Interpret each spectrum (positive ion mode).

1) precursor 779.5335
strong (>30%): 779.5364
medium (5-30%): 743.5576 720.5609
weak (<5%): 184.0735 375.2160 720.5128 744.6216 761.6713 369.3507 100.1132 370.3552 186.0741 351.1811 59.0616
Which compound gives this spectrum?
Unassigned. Retention 7.8 min.

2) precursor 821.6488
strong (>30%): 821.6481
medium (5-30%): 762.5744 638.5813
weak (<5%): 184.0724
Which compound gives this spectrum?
Ion C46H91N2NaO6P+, likely [M+Na]+ of C46H91N2O6P; structure open. Likely class: Sphingolipids. Retention 7.9 min.
Peak formulas, by exact mass: 762.5744 = C43H82NNaO6P+ (loss of C3H9N); 821.6481 = C46H91N2NaO6P+ (precursor)

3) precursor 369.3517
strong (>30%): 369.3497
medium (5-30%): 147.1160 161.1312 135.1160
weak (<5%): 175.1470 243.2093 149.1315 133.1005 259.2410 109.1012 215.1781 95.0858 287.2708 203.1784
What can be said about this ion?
The ion is C27H45+. Likely class: Steroids and steroid derivatives. Retention 8.0 min.
Peak formulas, by exact mass: 95.0858 = C7H11+; 109.1012 = C8H13+; 133.1005 = C10H13+; 135.1160 = C10H15+; 147.1160 = C11H15+; 149.1315 = C11H17+; 161.1312 = C12H17+; 175.1470 = C13H19+; 203.1784 = C15H23+; 215.1781 = C16H23+; 243.2093 = C18H27+; 259.2410 = C19H31+; 287.2708 = C21H35+ (loss of C6H10); 369.3497 = C27H45+ (precursor)

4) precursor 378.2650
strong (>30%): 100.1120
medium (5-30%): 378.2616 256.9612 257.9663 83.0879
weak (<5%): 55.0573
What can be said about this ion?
Ion C22H36NO4+, likely [M+H]+ of C22H35NO4; structure open. Likely class: Benzene and substituted derivatives. Retention 8.1 min.
Peak formulas, by exact mass: 100.1120 = C6H14N+; 378.2616 = C22H36NO4+ (precursor)

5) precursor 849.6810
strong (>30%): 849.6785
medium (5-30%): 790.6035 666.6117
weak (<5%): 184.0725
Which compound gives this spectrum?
Lipid SM 43:2;O2 (C48H95N2O6P, [M+Na]+); chains and positions are not fixed. Retention 8.4 min.
Peak formulas, by exact mass: 790.6035 = C45H86NNaO6P+ (loss of C3H9N); 849.6785 = C48H95N2NaO6P+ (precursor)

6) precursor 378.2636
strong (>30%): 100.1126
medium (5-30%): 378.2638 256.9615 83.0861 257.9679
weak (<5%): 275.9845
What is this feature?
Ion C22H36NO4+, likely [M+H]+ of C22H35NO4; structure open. Likely class: Benzene and substituted derivatives. Retention 8.4 min.
Peak formulas, by exact mass: 83.0861 = C6H11+; 100.1126 = C6H14N+; 378.2638 = C22H36NO4+ (precursor)

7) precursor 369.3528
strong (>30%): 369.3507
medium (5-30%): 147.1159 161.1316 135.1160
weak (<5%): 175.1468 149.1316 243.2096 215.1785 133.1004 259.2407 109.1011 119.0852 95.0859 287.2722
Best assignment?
The ion is C27H45+. Likely class: Steroids and steroid derivatives. Retention 8.8 min.
Peak formulas, by exact mass: 95.0859 = C7H11+; 109.1011 = C8H13+; 119.0852 = C9H11+; 133.1004 = C10H13+; 135.1160 = C10H15+; 147.1159 = C11H15+; 149.1316 = C11H17+; 161.1316 = C12H17+; 175.1468 = C13H19+; 215.1785 = C16H23+; 243.2096 = C18H27+; 259.2407 = C19H31+; 287.2722 = C21H35+ (loss of C6H10); 369.3507 = C27H45+ (precursor)

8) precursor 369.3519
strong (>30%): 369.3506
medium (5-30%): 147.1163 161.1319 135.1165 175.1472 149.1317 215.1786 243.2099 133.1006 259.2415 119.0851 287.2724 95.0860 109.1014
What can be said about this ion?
The ion is C27H45+. Likely class: Steroids and steroid derivatives. Retention 9.0 min.
Peak formulas, by exact mass: 95.0860 = C7H11+; 109.1014 = C8H13+; 119.0851 = C9H11+; 133.1006 = C10H13+; 135.1165 = C10H15+; 147.1163 = C11H15+; 149.1317 = C11H17+; 161.1319 = C12H17+; 175.1472 = C13H19+; 215.1786 = C16H23+; 243.2099 = C18H27+; 259.2415 = C19H31+; 287.2724 = C21H35+ (loss of C6H10); 369.3506 = C27H45+ (precursor)

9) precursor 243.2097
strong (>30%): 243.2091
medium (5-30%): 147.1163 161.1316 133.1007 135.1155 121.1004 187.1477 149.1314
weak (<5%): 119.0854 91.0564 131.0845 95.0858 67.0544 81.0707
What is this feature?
The ion is C18H27+. Retention 9.2 min.
Peak formulas, by exact mass: 67.0544 = C5H7+; 81.0707 = C6H9+; 95.0858 = C7H11+; 119.0854 = C9H11+; 121.1004 = C9H13+; 131.0845 = C10H11+; 133.1007 = C10H13+; 135.1155 = C10H15+; 147.1163 = C11H15+ (loss of C7H12); 149.1314 = C11H17+ (loss of C7H10); 161.1316 = C12H17+ (loss of C6H10); 187.1477 = C14H19+ (loss of C4H8); 243.2091 = C18H27+ (precursor)

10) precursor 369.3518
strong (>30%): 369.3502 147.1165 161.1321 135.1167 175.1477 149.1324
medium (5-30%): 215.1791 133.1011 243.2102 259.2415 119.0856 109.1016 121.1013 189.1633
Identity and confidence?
The ion is C27H45+. Likely class: Steroids and steroid derivatives. Retention 9.3 min.
Peak formulas, by exact mass: 109.1016 = C8H13+; 119.0856 = C9H11+; 121.1013 = C9H13+; 133.1011 = C10H13+; 135.1167 = C10H15+; 147.1165 = C11H15+; 149.1324 = C11H17+; 161.1321 = C12H17+; 175.1477 = C13H19+; 189.1633 = C14H21+; 215.1791 = C16H23+; 243.2102 = C18H27+; 259.2415 = C19H31+; 369.3502 = C27H45+ (precursor)

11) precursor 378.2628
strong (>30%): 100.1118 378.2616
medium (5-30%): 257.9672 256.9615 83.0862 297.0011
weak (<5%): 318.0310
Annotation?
Ion C22H36NO4+, likely [M+H]+ of C22H35NO4; structure open. Likely class: Benzene and substituted derivatives. Retention 9.6 min.
Peak formulas, by exact mass: 83.0862 = C6H11+; 100.1118 = C6H14N+; 378.2616 = C22H36NO4+ (precursor)

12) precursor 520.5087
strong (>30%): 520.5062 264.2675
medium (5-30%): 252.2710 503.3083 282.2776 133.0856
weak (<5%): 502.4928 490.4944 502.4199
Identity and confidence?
ceramide; Cer 18:1;O2/16:0; C34H67NO3; [M+H-H2O]+. Retention 9.8 min.
Peak formulas, by exact mass: 264.2675 = C18H34N+; 282.2776 = C18H36NO+; 490.4944 = C33H64NO+ (loss of CH2O); 520.5062 = C34H66NO2+ (precursor)

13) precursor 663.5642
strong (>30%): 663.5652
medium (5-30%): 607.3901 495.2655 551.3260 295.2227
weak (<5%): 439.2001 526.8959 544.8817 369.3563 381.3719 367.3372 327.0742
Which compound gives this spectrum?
Unassigned. Retention 10.0 min.

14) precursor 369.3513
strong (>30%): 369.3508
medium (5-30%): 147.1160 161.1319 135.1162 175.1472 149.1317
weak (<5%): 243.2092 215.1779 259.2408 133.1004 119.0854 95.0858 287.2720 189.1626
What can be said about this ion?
The ion is C27H45+. Likely class: Steroids and steroid derivatives. Retention 10.3 min.
Peak formulas, by exact mass: 95.0858 = C7H11+; 119.0854 = C9H11+; 133.1004 = C10H13+; 135.1162 = C10H15+; 147.1160 = C11H15+; 149.1317 = C11H17+; 161.1319 = C12H17+; 175.1472 = C13H19+; 189.1626 = C14H21+; 215.1779 = C16H23+; 243.2092 = C18H27+; 259.2408 = C19H31+; 287.2720 = C21H35+ (loss of C6H10); 369.3508 = C27H45+ (precursor)

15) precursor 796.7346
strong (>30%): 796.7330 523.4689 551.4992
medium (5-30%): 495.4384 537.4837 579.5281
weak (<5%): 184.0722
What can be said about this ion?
[M+NH4]+ of TG 46:0, C49H94O6 (rule-based lipid annotation). Only the total of carbons and double bonds is known. Retention 10.4 min.
Peak formulas, by exact mass: 495.4384 = C31H59O4+; 523.4689 = C33H63O4+; 537.4837 = C34H65O4+; 551.4992 = C35H67O4+; 796.7330 = C49H98NO6+ (precursor)

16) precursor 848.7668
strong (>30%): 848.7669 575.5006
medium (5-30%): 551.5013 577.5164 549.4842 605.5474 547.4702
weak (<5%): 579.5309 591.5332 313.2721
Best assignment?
Lipid: TG 50:2 (C53H98O6, [M+NH4]+). Retention 10.4 min.
Peak formulas, by exact mass: 313.2721 = C19H37O3+; 547.4702 = C35H63O4+; 549.4842 = C35H65O4+; 551.5013 = C35H67O4+; 575.5006 = C37H67O4+; 577.5164 = C37H69O4+; 579.5309 = C37H71O4+; 591.5332 = C38H71O4+; 605.5474 = C39H73O4+; 848.7669 = C53H102NO6+ (precursor)

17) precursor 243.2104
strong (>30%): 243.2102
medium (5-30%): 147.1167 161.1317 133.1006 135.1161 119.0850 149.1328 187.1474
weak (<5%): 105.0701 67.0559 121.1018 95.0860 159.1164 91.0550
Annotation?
The ion is C18H27+. Retention 10.7 min.
Peak formulas, by exact mass: 91.0550 = C7H7+; 95.0860 = C7H11+; 105.0701 = C8H9+; 119.0850 = C9H11+; 121.1018 = C9H13+; 133.1006 = C10H13+; 135.1161 = C10H15+; 147.1167 = C11H15+ (loss of C7H12); 149.1328 = C11H17+ (loss of C7H10); 159.1164 = C12H15+ (loss of C6H12); 161.1317 = C12H17+ (loss of C6H10); 187.1474 = C14H19+ (loss of C4H8); 243.2102 = C18H27+ (precursor)

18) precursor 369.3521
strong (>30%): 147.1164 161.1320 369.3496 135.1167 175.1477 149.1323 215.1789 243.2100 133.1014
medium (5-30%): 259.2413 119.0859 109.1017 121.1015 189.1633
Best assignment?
The ion is C27H45+. Likely class: Steroids and steroid derivatives. Retention 10.7 min.
Peak formulas, by exact mass: 109.1017 = C8H13+; 119.0859 = C9H11+; 121.1015 = C9H13+; 133.1014 = C10H13+; 135.1167 = C10H15+; 147.1164 = C11H15+; 149.1323 = C11H17+; 161.1320 = C12H17+; 175.1477 = C13H19+; 189.1633 = C14H21+; 215.1789 = C16H23+; 243.2100 = C18H27+; 259.2413 = C19H31+; 369.3496 = C27H45+ (precursor)

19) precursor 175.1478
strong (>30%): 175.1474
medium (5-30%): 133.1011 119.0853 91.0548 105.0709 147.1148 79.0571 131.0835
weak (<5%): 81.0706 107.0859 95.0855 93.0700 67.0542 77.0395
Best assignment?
The ion is C13H19+. Retention 11.0 min.
Peak formulas, by exact mass: 67.0542 = C5H7+; 81.0706 = C6H9+ (loss of C7H10); 91.0548 = C7H7+ (loss of C6H12); 93.0700 = C7H9+ (loss of C6H10); 95.0855 = C7H11+ (loss of C6H8); 107.0859 = C8H11+ (loss of C5H8); 119.0853 = C9H11+ (loss of C4H8); 133.1011 = C10H13+ (loss of C3H6); 175.1474 = C13H19+ (precursor)

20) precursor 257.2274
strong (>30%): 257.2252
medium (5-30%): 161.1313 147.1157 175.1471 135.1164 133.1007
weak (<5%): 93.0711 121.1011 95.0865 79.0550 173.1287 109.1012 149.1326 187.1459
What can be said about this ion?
The ion is C19H29+. Likely class: Steroids and steroid derivatives. Retention 11.0 min.
Peak formulas, by exact mass: 79.0550 = C6H7+; 109.1012 = C8H13+; 121.1011 = C9H13+; 133.1007 = C10H13+; 135.1164 = C10H15+; 147.1157 = C11H15+; 149.1326 = C11H17+; 161.1313 = C12H17+ (loss of C7H12); 175.1471 = C13H19+ (loss of C6H10); 257.2252 = C19H29+ (precursor)
Chance of each structure: 0.17 Androstane-3,17-diol, CC12CCC3C(CCC4CC(O)CCC43C)C1CCC2O as [M+H-2H2O]+; 0.09 CC12CCCC1C1CC=C3CC(O)CCC3(C)C1CC2 as [M+H-H2O]+; 0.09 CC12CCCC=C1CCC1C2CCC2(C)C(O)CCC12 as [M+H-H2O]+; 0.65 not listed

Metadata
Sample origin: Ovis aries
Study design: Pregnant sheep were exposed to three doses of bisphenol A (BPA) during gestation, and plasma lipid profiles were compared with untreated controls. The aim is to test whether gestational BPA exposure alters circulating free fatty acids and causes dyslipidemia.
Treatment: gestational BPA
Material: plasma
Dose: medium
Study: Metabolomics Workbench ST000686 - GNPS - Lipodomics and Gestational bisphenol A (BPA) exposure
